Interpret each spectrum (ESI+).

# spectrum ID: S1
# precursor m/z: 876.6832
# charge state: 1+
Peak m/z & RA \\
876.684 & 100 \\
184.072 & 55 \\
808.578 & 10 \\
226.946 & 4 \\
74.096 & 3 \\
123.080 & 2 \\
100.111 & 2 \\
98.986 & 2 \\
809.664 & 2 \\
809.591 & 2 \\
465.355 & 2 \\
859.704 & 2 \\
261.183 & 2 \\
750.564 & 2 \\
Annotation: [M+H]+ of PC O-44:6, C52H94NO7P (rule-based lipid annotation).
Assigned peaks: 74.096 C4H12N+; 123.080 C8H11O+; 184.072 C5H15NO4P+; 876.684 C52H95NO7P+ precursor

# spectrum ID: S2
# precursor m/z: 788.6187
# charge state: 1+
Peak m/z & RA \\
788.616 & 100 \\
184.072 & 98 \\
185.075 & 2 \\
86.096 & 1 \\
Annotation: C44H87NO8P+; most likely C44H86NO8P as [M+H]+. No structure assigned.
Assigned peaks: 184.072 C5H15NO4P+; 788.616 C44H87NO8P+ precursor

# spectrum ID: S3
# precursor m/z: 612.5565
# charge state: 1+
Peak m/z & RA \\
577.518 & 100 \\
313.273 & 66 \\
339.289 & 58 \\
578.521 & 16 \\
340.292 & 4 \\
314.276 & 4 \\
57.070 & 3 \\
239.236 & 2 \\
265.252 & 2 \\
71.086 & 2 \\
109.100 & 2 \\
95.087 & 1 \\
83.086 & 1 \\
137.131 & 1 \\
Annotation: Level 3: DG 16:0_18:1 | C37H70O5 | [M+NH4]+.
Assigned peaks: 313.273 C19H37O3+; 339.289 C21H39O3+; 577.518 C37H69O4+ loss of H2O + NH3

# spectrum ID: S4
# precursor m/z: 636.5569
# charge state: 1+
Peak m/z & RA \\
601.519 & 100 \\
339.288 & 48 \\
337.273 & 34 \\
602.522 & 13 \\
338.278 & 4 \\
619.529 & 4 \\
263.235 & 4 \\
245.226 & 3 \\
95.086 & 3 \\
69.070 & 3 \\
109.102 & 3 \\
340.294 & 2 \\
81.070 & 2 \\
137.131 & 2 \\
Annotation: DG 18:1_18:2, C39H70O5, [M+NH4]+; diacylglycerol by its class-specific fragments.
Assigned peaks: 337.273 C21H37O3+; 339.288 C21H39O3+; 601.519 C39H69O4+ loss of H2O + NH3; 619.529 C39H71O5+ loss of NH3

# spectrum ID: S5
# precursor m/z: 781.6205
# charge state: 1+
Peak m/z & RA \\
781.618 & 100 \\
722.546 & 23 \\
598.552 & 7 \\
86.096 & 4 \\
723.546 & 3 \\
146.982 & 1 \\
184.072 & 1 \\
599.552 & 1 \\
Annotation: Lipid SM 38:1;O2 (C43H87N2O6P, [M+Na]+); chains and positions are not fixed.
Assigned peaks: 86.096 C5H12N+; 146.982 C2H5NaO4P+; 722.546 C40H78NNaO6P+ loss of C3H9N; 781.618 C43H87N2NaO6P+ precursor

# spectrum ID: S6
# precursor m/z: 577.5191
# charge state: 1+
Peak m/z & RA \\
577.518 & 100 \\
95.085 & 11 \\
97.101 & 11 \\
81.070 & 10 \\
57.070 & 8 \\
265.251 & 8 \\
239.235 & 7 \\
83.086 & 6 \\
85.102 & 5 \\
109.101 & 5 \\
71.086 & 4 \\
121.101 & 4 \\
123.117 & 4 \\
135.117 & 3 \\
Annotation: The ion is C37H69O4+. Possibly an in-source product of S3.
Assigned peaks: 57.070 C4H9+; 71.086 C5H11+; 81.070 C6H9+; 83.086 C6H11+; 95.085 C7H11+; 97.101 C7H13+; 109.101 C8H13+; 121.101 C9H13+; 123.117 C9H15+; 135.117 C10H15+; 265.251 C18H33O+; 577.518 C37H69O4+ precursor

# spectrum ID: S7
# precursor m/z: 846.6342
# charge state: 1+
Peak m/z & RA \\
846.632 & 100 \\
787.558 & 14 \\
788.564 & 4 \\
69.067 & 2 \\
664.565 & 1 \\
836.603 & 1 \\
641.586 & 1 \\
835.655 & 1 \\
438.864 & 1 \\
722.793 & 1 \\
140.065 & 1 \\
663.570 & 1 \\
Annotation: C48H90NNaO7P+; most likely C48H90NO7P as [M+Na]+. No structure assigned.
Assigned peaks: 641.586 C43H77O3+; 787.558 C45H81NaO7P+ loss of C3H9N; 846.632 C48H90NNaO7P+ precursor

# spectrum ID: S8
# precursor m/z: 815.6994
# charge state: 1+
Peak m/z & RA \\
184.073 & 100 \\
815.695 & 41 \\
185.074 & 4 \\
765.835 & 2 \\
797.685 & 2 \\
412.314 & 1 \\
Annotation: Lipid: SM 42:1;O2 (C47H95N2O6P, [M+H]+).
Assigned peaks: 184.073 C5H15NO4P+; 815.695 C47H96N2O6P+ precursor

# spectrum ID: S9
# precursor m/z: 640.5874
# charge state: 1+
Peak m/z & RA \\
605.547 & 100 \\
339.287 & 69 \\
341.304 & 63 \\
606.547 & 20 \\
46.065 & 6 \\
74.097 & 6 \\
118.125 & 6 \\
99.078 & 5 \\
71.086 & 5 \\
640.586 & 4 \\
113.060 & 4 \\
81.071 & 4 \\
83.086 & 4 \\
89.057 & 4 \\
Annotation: DG 18:0_18:1, C39H74O5, [M+NH4]+; diacylglycerol by its class-specific fragments.
Assigned peaks: 46.065 C2H8N+; 71.086 C5H11+; 74.097 C4H12N+; 113.060 C6H9O2+; 339.287 C21H39O3+; 341.304 C21H41O3+; 605.547 C39H73O4+ loss of H2O + NH3; 640.586 C39H78NO5+ precursor

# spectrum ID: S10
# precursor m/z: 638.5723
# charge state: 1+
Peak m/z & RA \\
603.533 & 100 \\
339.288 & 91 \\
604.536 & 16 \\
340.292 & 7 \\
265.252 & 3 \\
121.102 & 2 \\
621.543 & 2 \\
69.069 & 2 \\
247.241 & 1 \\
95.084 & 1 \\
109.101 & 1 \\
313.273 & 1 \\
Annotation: Head-group and chain ions give diacylglycerol: DG 18:1_18:1, C39H72O5, [M+NH4]+.
Assigned peaks: 339.288 C21H39O3+; 603.533 C39H71O4+ loss of H2O + NH3

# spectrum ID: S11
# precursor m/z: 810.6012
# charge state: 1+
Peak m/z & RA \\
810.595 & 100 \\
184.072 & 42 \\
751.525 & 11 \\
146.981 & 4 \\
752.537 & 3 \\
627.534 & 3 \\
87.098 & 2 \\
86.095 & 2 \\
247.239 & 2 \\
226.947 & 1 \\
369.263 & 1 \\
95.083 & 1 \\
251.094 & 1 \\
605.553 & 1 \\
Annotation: The ion is C44H86NNaO8P+.
Assigned peaks: 146.981 C2H5NaO4P+; 751.525 C41H77NaO8P+ loss of C3H9N; 810.595 C44H86NNaO8P+ precursor

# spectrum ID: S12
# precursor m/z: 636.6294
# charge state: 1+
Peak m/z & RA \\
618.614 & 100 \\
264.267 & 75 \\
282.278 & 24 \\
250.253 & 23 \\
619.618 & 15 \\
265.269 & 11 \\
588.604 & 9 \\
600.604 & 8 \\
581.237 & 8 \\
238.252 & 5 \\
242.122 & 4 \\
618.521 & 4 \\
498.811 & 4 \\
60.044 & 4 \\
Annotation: Cer 41:1;O2, C41H81NO3, [M+H]+; ceramide by its class-specific fragments.
Assigned peaks: 238.252 C16H32N+; 250.253 C17H32N+; 282.278 C18H36NO+; 588.604 C40H78NO+ loss of CH4O2; 600.604 C41H78NO+ loss of 2 H2O; 618.614 C41H80NO2+ loss of H2O

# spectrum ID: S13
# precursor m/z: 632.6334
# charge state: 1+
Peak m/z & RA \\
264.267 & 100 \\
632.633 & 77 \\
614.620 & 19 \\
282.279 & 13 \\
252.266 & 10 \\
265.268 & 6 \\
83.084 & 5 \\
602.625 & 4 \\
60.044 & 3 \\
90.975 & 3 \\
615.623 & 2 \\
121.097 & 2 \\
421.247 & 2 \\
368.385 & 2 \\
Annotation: The ion is C42H82NO2+.
Assigned peaks: 264.267 C18H34N+; 282.279 C18H36NO+; 614.620 C42H80NO+ loss of H2O; 632.633 C42H82NO2+ precursor

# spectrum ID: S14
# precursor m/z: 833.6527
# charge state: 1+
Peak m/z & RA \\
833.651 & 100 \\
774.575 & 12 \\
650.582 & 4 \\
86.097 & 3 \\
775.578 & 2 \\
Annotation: C47H91N2NaO6P+; most likely C47H91N2O6P as [M+Na]+. No structure assigned. Likely class: Sphingolipids.
Assigned peaks: 86.097 C5H12N+; 774.575 C44H82NNaO6P+ loss of C3H9N; 833.651 C47H91N2NaO6P+ precursor

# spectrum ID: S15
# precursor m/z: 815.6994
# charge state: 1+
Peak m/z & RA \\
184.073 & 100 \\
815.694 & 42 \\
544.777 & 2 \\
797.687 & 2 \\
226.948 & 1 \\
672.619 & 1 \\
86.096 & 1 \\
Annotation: Level 3: SM 42:1;O2 | C47H95N2O6P | [M+H]+.
Assigned peaks: 184.073 C5H15NO4P+; 815.694 C47H96N2O6P+ precursor

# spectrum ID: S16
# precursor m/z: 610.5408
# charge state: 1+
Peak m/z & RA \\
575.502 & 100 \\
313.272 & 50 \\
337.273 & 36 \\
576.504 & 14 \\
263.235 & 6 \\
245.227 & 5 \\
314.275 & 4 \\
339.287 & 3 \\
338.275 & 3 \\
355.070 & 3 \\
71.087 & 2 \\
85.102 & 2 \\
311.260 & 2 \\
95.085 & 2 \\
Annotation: Lipid: DG 16:0_18:2 (C37H68O5, [M+NH4]+).
Assigned peaks: 245.227 C18H29+; 263.235 C18H31O+; 313.272 C19H37O3+; 337.273 C21H37O3+; 575.502 C37H67O4+ loss of H2O + NH3

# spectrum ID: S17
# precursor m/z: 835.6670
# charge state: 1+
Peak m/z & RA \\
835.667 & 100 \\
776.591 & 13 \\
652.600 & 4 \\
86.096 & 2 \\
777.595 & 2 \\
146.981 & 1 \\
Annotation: Lipid SM 42:2;O2 (C47H93N2O6P, [M+Na]+); chains and positions are not fixed.
Assigned peaks: 86.096 C5H12N+; 776.591 C44H84NNaO6P+ loss of C3H9N; 835.667 C47H93N2NaO6P+ precursor

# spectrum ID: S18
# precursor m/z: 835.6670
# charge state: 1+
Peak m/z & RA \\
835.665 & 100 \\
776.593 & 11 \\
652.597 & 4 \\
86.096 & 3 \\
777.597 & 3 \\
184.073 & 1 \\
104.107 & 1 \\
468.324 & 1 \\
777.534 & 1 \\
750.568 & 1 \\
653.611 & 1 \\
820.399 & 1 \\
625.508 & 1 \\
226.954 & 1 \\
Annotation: Lipid SM 42:2;O2 (C47H93N2O6P, [M+Na]+); chains and positions are not fixed.
Assigned peaks: 86.096 C5H12N+; 104.107 C5H14NO+; 468.324 C26H47NO4P+; 652.597 C42H79NNaO2+ loss of C5H14NO4P; 776.593 C44H84NNaO6P+ loss of C3H9N; 835.665 C47H93N2NaO6P+ precursor

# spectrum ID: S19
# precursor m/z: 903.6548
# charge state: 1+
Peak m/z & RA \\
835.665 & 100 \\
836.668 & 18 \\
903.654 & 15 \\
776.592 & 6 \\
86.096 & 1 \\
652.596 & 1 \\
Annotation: No confident match or formula.

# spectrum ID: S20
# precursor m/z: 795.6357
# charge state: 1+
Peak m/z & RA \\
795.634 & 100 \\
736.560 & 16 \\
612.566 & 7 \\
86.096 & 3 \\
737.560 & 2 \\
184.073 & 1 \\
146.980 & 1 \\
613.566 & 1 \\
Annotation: C44H89N2NaO6P+; most likely C44H89N2O6P as [M+Na]+. No structure assigned. Likely class: Sphingolipids.
Assigned peaks: 86.096 C5H12N+; 612.566 C39H75NNaO2+ loss of C5H14NO4P; 736.560 C41H80NNaO6P+ loss of C3H9N; 795.634 C44H89N2NaO6P+ precursor

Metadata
Sample origin: Homo sapiens
MS platform: 6545 Q-TOF LC/MS
Project: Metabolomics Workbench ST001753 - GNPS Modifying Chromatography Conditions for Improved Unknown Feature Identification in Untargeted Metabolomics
